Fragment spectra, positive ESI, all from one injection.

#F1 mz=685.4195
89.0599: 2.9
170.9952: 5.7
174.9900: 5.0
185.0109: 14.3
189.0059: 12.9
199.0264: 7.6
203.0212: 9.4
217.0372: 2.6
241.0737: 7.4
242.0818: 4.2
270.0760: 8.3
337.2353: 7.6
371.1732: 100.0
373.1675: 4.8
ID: Unassigned. It comes off at 10.4 min.

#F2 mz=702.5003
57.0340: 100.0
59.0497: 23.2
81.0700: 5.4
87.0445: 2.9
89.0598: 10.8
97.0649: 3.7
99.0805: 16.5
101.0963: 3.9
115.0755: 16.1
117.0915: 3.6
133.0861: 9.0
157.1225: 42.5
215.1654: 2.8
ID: C34H72NO13+; most likely C34H68O13 as [M+NH4]+. No structure assigned. Confidence 0.95. It comes off at 10.1 min.
Peak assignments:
  157.1225: C9H17O2+
  133.0861: C6H13O3+
  115.0755: C6H11O2+
  99.0805: C6H11O+
  89.0598: C4H9O2+
  81.0700: C6H9+
  59.0497: C3H7O+
  57.0340: C3H5O+

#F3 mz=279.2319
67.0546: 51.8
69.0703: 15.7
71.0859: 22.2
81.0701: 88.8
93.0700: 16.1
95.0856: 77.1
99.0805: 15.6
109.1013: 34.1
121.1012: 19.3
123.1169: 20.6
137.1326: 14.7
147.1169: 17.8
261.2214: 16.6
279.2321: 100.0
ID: Composition C18H31O2+; not identified further. Likely class: Fatty Acyls. Confidence 1.00. It comes off at 10.2 min.
Peak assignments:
  279.2321: precursor
  261.2214: C18H29O+ (H2O lost)
  147.1169: C11H15+
  137.1326: C10H17+
  123.1169: C9H15+
  121.1012: C9H13+
  109.1013: C8H13+
  99.0805: C6H11O+
  95.0856: C7H11+
  93.0700: C7H9+
  81.0701: C6H9+
  71.0859: C5H11+
  69.0703: C5H9+
  67.0546: C5H7+

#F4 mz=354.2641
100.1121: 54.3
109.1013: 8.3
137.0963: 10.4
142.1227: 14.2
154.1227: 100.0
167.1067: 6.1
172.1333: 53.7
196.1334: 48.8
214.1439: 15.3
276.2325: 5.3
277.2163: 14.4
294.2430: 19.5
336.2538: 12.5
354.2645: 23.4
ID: Composition C20H36NO4+; not identified further. Confidence 0.98. It comes off at 10.4 min.
Peak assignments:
  354.2645: precursor
  336.2538: C20H34NO3+ (H2O lost)
  294.2430: C18H32NO2+ (C2H4O2 lost)
  277.2163: C18H29O2+ (C2H7NO2 lost)
  276.2325: C18H30NO+ (C2H6O3 lost)
  214.1439: C11H20NO3+
  196.1334: C11H18NO2+
  172.1333: C9H18NO2+
  167.1067: C10H15O2+
  154.1227: C9H16NO+
  142.1227: C8H16NO+
  137.0963: C9H13O+
  109.1013: C8H13+
  100.1121: C6H14N+

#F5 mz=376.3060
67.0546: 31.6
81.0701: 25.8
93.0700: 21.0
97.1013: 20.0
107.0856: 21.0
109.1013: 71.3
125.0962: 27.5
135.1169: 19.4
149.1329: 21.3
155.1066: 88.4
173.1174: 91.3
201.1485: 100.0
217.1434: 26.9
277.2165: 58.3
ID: C20H42NO5+; most likely C20H38O5 as [M+NH4]+. No structure assigned. Confidence 0.90. It comes off at 10.2 min.
Peak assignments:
  277.2165: C18H29O2+ (C2H13NO3 lost)
  217.1434: C11H21O4+
  201.1485: C11H21O3+
  173.1174: C9H17O3+
  155.1066: C9H15O2+
  149.1329: C11H17+
  135.1169: C10H15+
  125.0962: C8H13O+
  109.1013: C8H13+
  107.0856: C8H11+
  97.1013: C7H13+
  93.0700: C7H9+
  81.0701: C6H9+
  67.0546: C5H7+

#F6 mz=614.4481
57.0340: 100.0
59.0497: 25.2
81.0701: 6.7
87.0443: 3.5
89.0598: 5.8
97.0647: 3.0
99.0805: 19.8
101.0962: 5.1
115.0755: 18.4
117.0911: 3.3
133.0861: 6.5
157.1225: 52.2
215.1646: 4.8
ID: C30H64NO11+; most likely C30H60O11 as [M+NH4]+. No structure assigned. Confidence 0.96. It comes off at 10.1 min.
Chance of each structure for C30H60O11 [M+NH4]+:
  C=CCOCC(C)OCC(C)OCC(C)OCC(C)OCC(C)OCC(C)OCC(C)OCCOCCOCCO (in silico) 0.07
  CC(O)COC(C)COC(C)COC(C)COC(C)COC(C)COC(C)COC(C)COC(C)COCC1CO1 (in silico) 0.03
  not listed 0.90
Peak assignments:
  215.1646: C12H23O3+
  157.1225: C9H17O2+
  133.0861: C6H13O3+
  115.0755: C6H11O2+
  101.0962: C6H13O+
  99.0805: C6H11O+
  89.0598: C4H9O2+
  81.0701: C6H9+
  59.0497: C3H7O+
  57.0340: C3H5O+

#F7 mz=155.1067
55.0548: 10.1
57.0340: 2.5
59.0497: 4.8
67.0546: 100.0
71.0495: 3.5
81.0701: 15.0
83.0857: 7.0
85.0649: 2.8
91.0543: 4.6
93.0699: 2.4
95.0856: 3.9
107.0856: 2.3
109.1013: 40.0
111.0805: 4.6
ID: Composition C9H15O2+; not identified further. Confidence 1.00. It comes off at 10.6 min.
Peak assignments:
  111.0805: C7H11O+ (C2H4O lost)
  109.1013: C8H13+ (CH2O2 lost)
  91.0543: C7H7+ (C2H8O2 lost)
  83.0857: C6H11+ (C3H4O2 lost)
  81.0701: C6H9+ (C3H6O2 lost)
  67.0546: C5H7+ (C4H8O2 lost)
  59.0497: C3H7O+ (C6H8O lost)
  55.0548: C4H7+

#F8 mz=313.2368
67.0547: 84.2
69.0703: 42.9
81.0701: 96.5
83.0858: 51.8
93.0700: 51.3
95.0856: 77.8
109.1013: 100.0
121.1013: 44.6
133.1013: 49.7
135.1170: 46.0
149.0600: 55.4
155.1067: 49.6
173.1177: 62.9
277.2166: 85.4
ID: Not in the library, but it fragments like FA 18:2;O offset by +15.9949 = +O. Likely C18H32O4, observed as [M+H]+. Likely change: an extra oxygen (hydroxylated or oxidized form). The scaffold is a hypothesis. It comes off at 10.5 min.
Peak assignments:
  277.2166: C18H29O2+ (2 H2O lost)
  155.1067: C9H15O2+
  135.1170: C10H15+
  133.1013: C10H13+
  121.1013: C9H13+
  109.1013: C8H13+
  95.0856: C7H11+
  93.0700: C7H9+
  83.0858: C6H11+
  81.0701: C6H9+
  69.0703: C5H9+
  67.0547: C5H7+

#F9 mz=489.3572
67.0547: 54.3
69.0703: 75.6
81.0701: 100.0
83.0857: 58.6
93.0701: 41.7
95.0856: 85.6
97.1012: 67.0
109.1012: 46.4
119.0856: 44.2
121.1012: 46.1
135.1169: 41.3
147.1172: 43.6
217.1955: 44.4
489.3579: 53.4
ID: Composition C30H49O5+; not identified further. Confidence 1.00. It comes off at 10.6 min.
Peak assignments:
  489.3579: precursor
  217.1955: C16H25+
  147.1172: C11H15+
  135.1169: C10H15+
  121.1012: C9H13+
  119.0856: C9H11+
  109.1012: C8H13+
  97.1012: C7H13+
  95.0856: C7H11+
  93.0701: C7H9+
  83.0857: C6H11+
  81.0701: C6H9+
  69.0703: C5H9+
  67.0547: C5H7+

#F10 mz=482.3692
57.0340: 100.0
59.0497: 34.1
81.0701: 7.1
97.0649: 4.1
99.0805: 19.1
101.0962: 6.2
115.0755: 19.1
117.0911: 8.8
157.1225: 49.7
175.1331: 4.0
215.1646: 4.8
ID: C24H52NO8+; most likely C24H48O8 as [M+NH4]+. No structure assigned. Likely class: Organooxygen compounds. Confidence 0.88. It comes off at 10.1 min.
Chance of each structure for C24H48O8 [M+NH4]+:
  C=CCOCC(C)OCC(C)OCC(C)OCC(C)OCC(C)OCC(C)OCC(C)O (in silico) 0.22
  not listed 0.78
Peak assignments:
  215.1646: C12H23O3+
  157.1225: C9H17O2+
  117.0911: C6H13O2+
  115.0755: C6H11O2+
  101.0962: C6H13O+
  99.0805: C6H11O+
  97.0649: C6H9O+
  81.0701: C6H9+
  59.0497: C3H7O+
  57.0340: C3H5O+

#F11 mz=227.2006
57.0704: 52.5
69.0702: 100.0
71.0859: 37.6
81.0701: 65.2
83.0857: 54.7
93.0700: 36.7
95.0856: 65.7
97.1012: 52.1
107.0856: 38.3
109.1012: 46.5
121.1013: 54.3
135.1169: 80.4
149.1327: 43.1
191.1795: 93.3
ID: Composition C14H27O2+; not identified further. Confidence 1.00. It comes off at 10.5 min.
Peak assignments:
  191.1795: C14H23+ (2 H2O lost)
  149.1327: C11H17+ (C3H10O2 lost)
  121.1013: C9H13+
  109.1012: C8H13+
  107.0856: C8H11+
  97.1012: C7H13+
  95.0856: C7H11+
  93.0700: C7H9+
  83.0857: C6H11+
  81.0701: C6H9+
  71.0859: C5H11+
  69.0702: C5H9+
  57.0704: C4H9+

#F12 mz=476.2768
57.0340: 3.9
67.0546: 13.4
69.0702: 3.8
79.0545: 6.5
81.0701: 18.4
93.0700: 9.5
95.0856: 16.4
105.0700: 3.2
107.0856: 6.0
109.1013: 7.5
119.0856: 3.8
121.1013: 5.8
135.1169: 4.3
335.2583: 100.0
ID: [M+H]+ of LPE 18:3, C23H42NO7P (rule-based lipid annotation). The chain is known only by its carbons and double bonds. It comes off at 10.4 min.
Peak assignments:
  335.2583: C21H35O3+
  135.1169: C10H15+
  121.1013: C9H13+
  109.1013: C8H13+
  107.0856: C8H11+
  95.0856: C7H11+
  93.0700: C7H9+
  81.0701: C6H9+
  79.0545: C6H7+
  67.0546: C5H7+

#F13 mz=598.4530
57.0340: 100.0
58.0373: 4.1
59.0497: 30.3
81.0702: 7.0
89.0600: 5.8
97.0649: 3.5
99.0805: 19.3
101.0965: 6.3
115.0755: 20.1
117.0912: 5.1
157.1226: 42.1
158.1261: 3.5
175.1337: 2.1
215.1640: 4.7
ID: C30H64NO10+; most likely C30H60O10 as [M+NH4]+. No structure assigned. Likely class: Organooxygen compounds. Confidence 0.95. It comes off at 10.1 min.
Chance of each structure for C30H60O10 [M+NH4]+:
  C=CCOCC(C)OCC(C)OCC(C)OCC(C)OCC(C)OCC(C)OCC(C)OCC(C)OCC(C)O (in silico) 0.18
  C=CCOC(C)COC(C)COC(C)COC(C)COC(C)COC(C)COC(C)COC(C)COC(C)CO (in silico) 0.05
  not listed 0.77
Peak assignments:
  215.1640: C12H23O3+
  157.1226: C9H17O2+
  117.0912: C6H13O2+
  115.0755: C6H11O2+
  101.0965: C6H13O+
  99.0805: C6H11O+
  89.0600: C4H9O2+
  81.0702: C6H9+
  59.0497: C3H7O+
  57.0340: C3H5O+

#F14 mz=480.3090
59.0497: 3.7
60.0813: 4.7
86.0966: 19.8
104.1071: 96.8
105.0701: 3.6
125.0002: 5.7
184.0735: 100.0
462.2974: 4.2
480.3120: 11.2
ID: [M+H]+ of LPC 15:1, C23H46NO7P (rule-based lipid annotation). It comes off at 10.4 min.
Peak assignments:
  480.3120: precursor
  462.2974: C23H45NO6P+ (H2O lost)
  184.0735: C5H15NO4P+
  125.0002: C2H6O4P+
  104.1071: C5H14NO+
  86.0966: C5H12N+
  60.0813: C3H10N+

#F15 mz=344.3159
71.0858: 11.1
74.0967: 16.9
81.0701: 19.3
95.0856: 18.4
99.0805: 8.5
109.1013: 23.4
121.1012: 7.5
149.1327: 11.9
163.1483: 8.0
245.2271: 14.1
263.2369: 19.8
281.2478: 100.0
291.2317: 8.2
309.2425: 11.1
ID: C20H42NO3+; most likely C20H38O3 as [M+NH4]+. No structure assigned. Likely class: Fatty Acyls. Confidence 0.93. It comes off at 10.6 min.
Peak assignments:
  281.2478: C18H33O2+ (C2H9NO lost)
  263.2369: C18H31O+ (C2H11NO2 lost)
  245.2271: C18H29+ (C2H13NO3 lost)
  163.1483: C12H19+
  149.1327: C11H17+
  121.1012: C9H13+
  109.1013: C8H13+
  99.0805: C6H11O+
  95.0856: C7H11+
  81.0701: C6H9+
  71.0858: C5H11+

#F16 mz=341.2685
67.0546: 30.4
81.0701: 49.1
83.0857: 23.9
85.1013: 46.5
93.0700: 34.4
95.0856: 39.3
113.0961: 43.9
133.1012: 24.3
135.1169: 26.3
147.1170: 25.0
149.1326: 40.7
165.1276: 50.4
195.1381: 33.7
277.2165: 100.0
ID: C20H37O4+; most likely C20H36O4 as [M+H]+. No structure assigned. Confidence 0.79. It comes off at 10.1 min.
Peak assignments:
  277.2165: C18H29O2+ (C2H8O2 lost)
  195.1381: C12H19O2+
  165.1276: C11H17O+
  149.1326: C11H17+
  147.1170: C11H15+
  135.1169: C10H15+
  133.1012: C10H13+
  113.0961: C7H13O+
  95.0856: C7H11+
  93.0700: C7H9+
  85.1013: C6H13+
  83.0857: C6H11+
  81.0701: C6H9+
  67.0546: C5H7+

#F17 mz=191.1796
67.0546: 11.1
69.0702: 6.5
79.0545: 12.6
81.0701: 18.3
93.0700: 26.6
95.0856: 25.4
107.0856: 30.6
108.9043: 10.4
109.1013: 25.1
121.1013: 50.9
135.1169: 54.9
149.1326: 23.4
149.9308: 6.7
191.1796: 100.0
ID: Composition C14H23+; not identified further. Confidence 1.00. It comes off at 10.6 min.
Peak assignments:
  191.1796: precursor
  149.1326: C11H17+ (C3H6 lost)
  135.1169: C10H15+ (C4H8 lost)
  121.1013: C9H13+ (C5H10 lost)
  109.1013: C8H13+ (C6H10 lost)
  107.0856: C8H11+ (C6H12 lost)
  95.0856: C7H11+ (C7H12 lost)
  93.0700: C7H9+ (C7H14 lost)
  81.0701: C6H9+
  79.0545: C6H7+
  69.0702: C5H9+
  67.0546: C5H7+

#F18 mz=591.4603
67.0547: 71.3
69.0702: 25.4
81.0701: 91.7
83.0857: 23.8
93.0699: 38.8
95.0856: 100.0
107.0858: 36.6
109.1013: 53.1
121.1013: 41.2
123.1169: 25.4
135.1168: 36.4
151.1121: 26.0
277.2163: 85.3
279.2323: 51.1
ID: Composition C36H63O6+; not identified further. Confidence 0.99. It comes off at 10.5 min.
Peak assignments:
  279.2323: C18H31O2+
  277.2163: C18H29O2+
  151.1121: C10H15O+
  135.1168: C10H15+
  123.1169: C9H15+
  121.1013: C9H13+
  109.1013: C8H13+
  107.0858: C8H11+
  95.0856: C7H11+
  93.0699: C7H9+
  83.0857: C6H11+
  81.0701: C6H9+
  69.0702: C5H9+
  67.0547: C5H7+

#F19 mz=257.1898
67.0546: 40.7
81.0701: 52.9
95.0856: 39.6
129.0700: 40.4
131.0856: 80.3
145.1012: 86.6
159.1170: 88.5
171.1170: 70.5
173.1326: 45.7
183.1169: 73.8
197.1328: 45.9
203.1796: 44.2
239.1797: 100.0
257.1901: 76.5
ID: Composition C18H25O+; not identified further. Confidence 1.00. It comes off at 10.2 min.
Peak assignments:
  257.1901: precursor
  239.1797: C18H23+ (H2O lost)
  203.1796: C15H23+ (C3H2O lost)
  197.1328: C15H17+ (C3H8O lost)
  183.1169: C14H15+ (C4H10O lost)
  173.1326: C13H17+ (C5H8O lost)
  171.1170: C13H15+ (C5H10O lost)
  159.1170: C12H15+ (C6H10O lost)
  145.1012: C11H13+
  131.0856: C10H11+
  129.0700: C10H9+
  95.0856: C7H11+
  81.0701: C6H9+
  67.0546: C5H7+

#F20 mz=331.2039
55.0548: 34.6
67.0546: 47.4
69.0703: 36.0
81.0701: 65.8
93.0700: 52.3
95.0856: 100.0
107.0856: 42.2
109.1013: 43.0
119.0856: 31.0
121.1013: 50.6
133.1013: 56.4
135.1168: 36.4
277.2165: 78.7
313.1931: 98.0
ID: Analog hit: FA 18:1;O2 | [M+H-H2O]+ | delta +33.9610 | +Cl -H. That gives C18H32ClO3+. The scaffold is a hypothesis. It comes off at 10.6 min.
Peak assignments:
  313.1931: C18H30ClO2+ (H2O lost)
  135.1168: C10H15+
  133.1013: C10H13+
  121.1013: C9H13+
  119.0856: C9H11+
  109.1013: C8H13+
  107.0856: C8H11+
  95.0856: C7H11+
  93.0700: C7H9+
  81.0701: C6H9+
  69.0703: C5H9+
  67.0546: C5H7+
  55.0548: C4H7+

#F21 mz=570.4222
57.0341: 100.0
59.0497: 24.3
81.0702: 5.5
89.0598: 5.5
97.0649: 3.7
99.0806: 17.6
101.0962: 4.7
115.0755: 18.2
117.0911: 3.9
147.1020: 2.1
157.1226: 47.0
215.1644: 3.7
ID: C28H60NO10+; most likely C28H56O10 as [M+NH4]+. No structure assigned. Confidence 0.93. It comes off at 10.1 min.
Peak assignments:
  157.1226: C9H17O2+
  115.0755: C6H11O2+
  101.0962: C6H13O+
  99.0806: C6H11O+
  89.0598: C4H9O2+
  81.0702: C6H9+
  59.0497: C3H7O+
  57.0341: C3H5O+

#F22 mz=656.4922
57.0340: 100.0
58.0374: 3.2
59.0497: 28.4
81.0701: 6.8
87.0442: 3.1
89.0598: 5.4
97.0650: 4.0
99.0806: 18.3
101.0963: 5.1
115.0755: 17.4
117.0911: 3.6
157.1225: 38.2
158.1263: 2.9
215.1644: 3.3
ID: C33H70NO11+; most likely C33H66O11 as [M+NH4]+. No structure assigned. Likely class: Organooxygen compounds. Confidence 0.96. It comes off at 10.5 min.
Chance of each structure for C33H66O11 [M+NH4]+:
  C=CCOCC(C)OCC(C)OCC(C)OCC(C)OCC(C)OCC(C)OCC(C)OCC(C)OCC(C)OCC(C)O (in silico) 0.10
  C=CCOC(C)COC(C)COC(C)COC(C)COC(C)COC(C)COC(C)COC(C)COC(C)COC(C)CO (in silico) 0.08
  CCC(C)(C)C(=O)OCC(C)OCC(C)OCC(C)OCC(C)OCC(C)OCC(C)OCC(C)OCC(C)OCC(C)O 0.03
  C=CCOCCCOCCCOCCCOCCCOCCCOCCCOCCCOCCCOCCCOCC(C)O 0.03
  not listed 0.76
Peak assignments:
  157.1225: C9H17O2+
  115.0755: C6H11O2+
  101.0963: C6H13O+
  99.0806: C6H11O+
  89.0598: C4H9O2+
  81.0701: C6H9+
  59.0497: C3H7O+
  57.0340: C3H5O+

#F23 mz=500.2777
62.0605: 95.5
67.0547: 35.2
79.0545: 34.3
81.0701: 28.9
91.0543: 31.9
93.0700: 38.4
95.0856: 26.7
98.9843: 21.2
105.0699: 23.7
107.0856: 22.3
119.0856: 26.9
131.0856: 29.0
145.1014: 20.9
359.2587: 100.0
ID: LPE 20:5, C25H42NO7P, [M+H]+; lysophosphatidylethanolamine by its class-specific fragments. The chain is known only by its carbons and double bonds. It comes off at 10.5 min.
Peak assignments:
  359.2587: C23H35O3+
  145.1014: C11H13+
  131.0856: C10H11+
  119.0856: C9H11+
  107.0856: C8H11+
  105.0699: C8H9+
  98.9843: H4O4P+
  95.0856: C7H11+
  93.0700: C7H9+
  91.0543: C7H7+
  81.0701: C6H9+
  79.0545: C6H7+
  67.0547: C5H7+
  62.0605: C2H8NO+

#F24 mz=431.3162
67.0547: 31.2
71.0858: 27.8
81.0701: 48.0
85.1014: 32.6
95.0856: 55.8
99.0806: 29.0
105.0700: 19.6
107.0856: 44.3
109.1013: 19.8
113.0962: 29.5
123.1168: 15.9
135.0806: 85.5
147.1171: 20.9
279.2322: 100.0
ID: Composition C27H43O4+; not identified further. Confidence 0.99. It comes off at 10.4 min.
Peak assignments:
  279.2322: C18H31O2+
  147.1171: C11H15+
  135.0806: C9H11O+
  123.1168: C9H15+
  113.0962: C7H13O+
  109.1013: C8H13+
  107.0856: C8H11+
  105.0700: C8H9+
  99.0806: C6H11O+
  95.0856: C7H11+
  85.1014: C6H13+
  81.0701: C6H9+
  71.0858: C5H11+
  67.0547: C5H7+

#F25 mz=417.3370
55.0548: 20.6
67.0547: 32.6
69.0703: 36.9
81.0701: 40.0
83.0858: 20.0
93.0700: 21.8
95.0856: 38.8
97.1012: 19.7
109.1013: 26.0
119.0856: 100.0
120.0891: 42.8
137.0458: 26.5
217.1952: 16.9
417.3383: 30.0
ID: Composition C27H45O3+; not identified further. Confidence 1.00. It comes off at 10.4 min.
Chance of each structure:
  Calcitriol, C=C1C(=CC=C2CCCC3(C)C2CCC3C(C)CCCC(C)(C)O)CC(O)CC1O as [M+H]+ 0.18
  3-[(6Z,9Z,12Z)-octadeca-6,9,12-trienoyl]oxynonanoic acid, CCCCCC=CCC=CCC=CCCCCC(=O)OC(CCCCCC)CC(=O)O as [M+H-H2O]+ 0.05
  Secalciferol, C=C1CCC(O)CC1=CC=C1CCCC2(C)C1CCC2C(C)CCC(O)C(C)(C)O as [M+H]+ 0.04
  CCC=CCC=CCC=CCCCCCC(=O)OC(CCCC)CCCCCC(=O)O as [M+H-H2O]+ 0.03
  not listed 0.70
Peak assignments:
  417.3383: precursor
  217.1952: C16H25+
  119.0856: C9H11+
  109.1013: C8H13+
  97.1012: C7H13+
  95.0856: C7H11+
  93.0700: C7H9+
  83.0858: C6H11+
  81.0701: C6H9+
  69.0703: C5H9+
  67.0547: C5H7+
  55.0548: C4H7+

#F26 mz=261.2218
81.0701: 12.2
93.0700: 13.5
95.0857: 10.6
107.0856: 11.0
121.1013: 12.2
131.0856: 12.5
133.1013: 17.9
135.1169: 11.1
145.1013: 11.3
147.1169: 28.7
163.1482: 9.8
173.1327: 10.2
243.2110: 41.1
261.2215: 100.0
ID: Composition C18H29O+; not identified further. Likely class: Fatty Acyls. Confidence 1.00. It comes off at 10.3 min.
Peak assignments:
  261.2215: precursor
  243.2110: C18H27+ (H2O lost)
  173.1327: C13H17+ (C5H12O lost)
  163.1482: C12H19+ (C6H10O lost)
  147.1169: C11H15+
  145.1013: C11H13+
  135.1169: C10H15+
  133.1013: C10H13+
  131.0856: C10H11+
  121.1013: C9H13+
  107.0856: C8H11+
  95.0857: C7H11+
  93.0700: C7H9+
  81.0701: C6H9+

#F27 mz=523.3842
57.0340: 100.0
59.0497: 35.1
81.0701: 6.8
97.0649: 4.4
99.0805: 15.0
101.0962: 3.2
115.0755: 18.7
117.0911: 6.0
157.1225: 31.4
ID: Composition C27H55O9+; not identified further. Likely class: Organooxygen compounds. Confidence 0.94. It comes off at 10.6 min.
Peak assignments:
  157.1225: C9H17O2+
  117.0911: C6H13O2+
  115.0755: C6H11O2+
  99.0805: C6H11O+
  97.0649: C6H9O+
  81.0701: C6H9+
  59.0497: C3H7O+
  57.0340: C3H5O+

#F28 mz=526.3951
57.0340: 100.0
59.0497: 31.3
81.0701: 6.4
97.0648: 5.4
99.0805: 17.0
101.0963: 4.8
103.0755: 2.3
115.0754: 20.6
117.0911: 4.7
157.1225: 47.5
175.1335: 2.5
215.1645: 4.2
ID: C26H56NO9+; most likely C26H52O9 as [M+NH4]+. No structure assigned. Likely class: Organooxygen compounds. Confidence 0.91. It comes off at 10.1 min.
Peak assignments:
  215.1645: C12H23O3+
  157.1225: C9H17O2+
  117.0911: C6H13O2+
  115.0754: C6H11O2+
  101.0963: C6H13O+
  99.0805: C6H11O+
  97.0648: C6H9O+
  81.0701: C6H9+
  59.0497: C3H7O+
  57.0340: C3H5O+

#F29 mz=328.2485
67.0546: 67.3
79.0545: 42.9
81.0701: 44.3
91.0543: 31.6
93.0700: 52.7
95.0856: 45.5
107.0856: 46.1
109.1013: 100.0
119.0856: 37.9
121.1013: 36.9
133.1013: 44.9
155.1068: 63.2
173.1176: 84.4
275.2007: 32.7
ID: Composition C18H34NO4+; not identified further. Confidence 1.00. It comes off at 10.1 min.
Peak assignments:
  275.2007: C18H27O2+ (2 H2O + NH3 lost)
  173.1176: C9H17O3+
  155.1068: C9H15O2+
  133.1013: C10H13+
  121.1013: C9H13+
  119.0856: C9H11+
  109.1013: C8H13+
  107.0856: C8H11+
  95.0856: C7H11+
  93.0700: C7H9+
  91.0543: C7H7+
  81.0701: C6H9+
  79.0545: C6H7+
  67.0546: C5H7+

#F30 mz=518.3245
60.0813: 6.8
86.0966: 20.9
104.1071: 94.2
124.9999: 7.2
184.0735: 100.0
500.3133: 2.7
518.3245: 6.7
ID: lysophosphatidylcholine; LPC 18:3; C26H48NO7P; [M+H]+. Double-bond position and branching are not determined. It comes off at 10.5 min.
Peak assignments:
  518.3245: precursor
  184.0735: C5H15NO4P+
  124.9999: C2H6O4P+
  104.1071: C5H14NO+
  86.0966: C5H12N+
  60.0813: C3H10N+

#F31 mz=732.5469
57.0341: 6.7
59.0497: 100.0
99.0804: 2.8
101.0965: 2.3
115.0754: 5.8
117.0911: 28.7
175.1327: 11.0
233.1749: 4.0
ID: Best structure, with high confidence: PPG (12), CC(O)COC(C)COC(C)COC(C)COC(C)COC(C)COC(C)COC(C)COC(C)COC(C)COC(C)COC(C)CO (C36H74O13, [M+NH4]+). Likely class: Organooxygen compounds. Confidence 0.95. It comes off at 10.5 min.
Chance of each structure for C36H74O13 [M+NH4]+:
  PPG (12), CC(O)COC(C)COC(C)COC(C)COC(C)COC(C)COC(C)COC(C)COC(C)COC(C)COC(C)COC(C)CO 0.95
  not listed 0.05
Peak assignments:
  175.1327: C9H19O3+
  117.0911: C6H13O2+
  115.0754: C6H11O2+
  59.0497: C3H7O+
  57.0341: C3H5O+

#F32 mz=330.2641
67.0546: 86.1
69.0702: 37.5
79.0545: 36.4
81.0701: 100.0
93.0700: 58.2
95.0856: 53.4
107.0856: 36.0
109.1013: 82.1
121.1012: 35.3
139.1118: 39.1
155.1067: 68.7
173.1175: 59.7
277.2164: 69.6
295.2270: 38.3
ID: Composition C18H36NO4+; not identified further. Confidence 1.00. It comes off at 10.4 min.
Peak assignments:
  295.2270: C18H31O3+ (H2O + NH3 lost)
  277.2164: C18H29O2+ (2 H2O + NH3 lost)
  173.1175: C9H17O3+
  155.1067: C9H15O2+
  139.1118: C9H15O+
  121.1012: C9H13+
  109.1013: C8H13+
  107.0856: C8H11+
  95.0856: C7H11+
  93.0700: C7H9+
  81.0701: C6H9+
  79.0545: C6H7+
  69.0702: C5H9+
  67.0546: C5H7+

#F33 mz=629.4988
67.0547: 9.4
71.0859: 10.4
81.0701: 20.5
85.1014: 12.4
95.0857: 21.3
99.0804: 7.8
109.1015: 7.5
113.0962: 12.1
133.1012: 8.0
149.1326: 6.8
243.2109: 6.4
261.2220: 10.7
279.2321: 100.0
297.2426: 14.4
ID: Composition C36H69O8+; not identified further. Confidence 0.96. It comes off at 10.4 min.
Peak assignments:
  297.2426: C18H33O3+
  279.2321: C18H31O2+
  261.2220: C18H29O+
  243.2109: C18H27+
  149.1326: C11H17+
  133.1012: C10H13+
  113.0962: C7H13O+
  109.1015: C8H13+
  99.0804: C6H11O+
  95.0857: C7H11+
  85.1014: C6H13+
  81.0701: C6H9+
  71.0859: C5H11+
  67.0547: C5H7+

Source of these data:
Instrument: Q Exactive
Study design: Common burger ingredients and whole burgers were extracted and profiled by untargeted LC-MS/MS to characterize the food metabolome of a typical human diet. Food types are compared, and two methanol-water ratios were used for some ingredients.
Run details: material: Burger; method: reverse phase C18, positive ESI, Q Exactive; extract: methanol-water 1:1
Study: Burger ingredients common human diet
Keywords: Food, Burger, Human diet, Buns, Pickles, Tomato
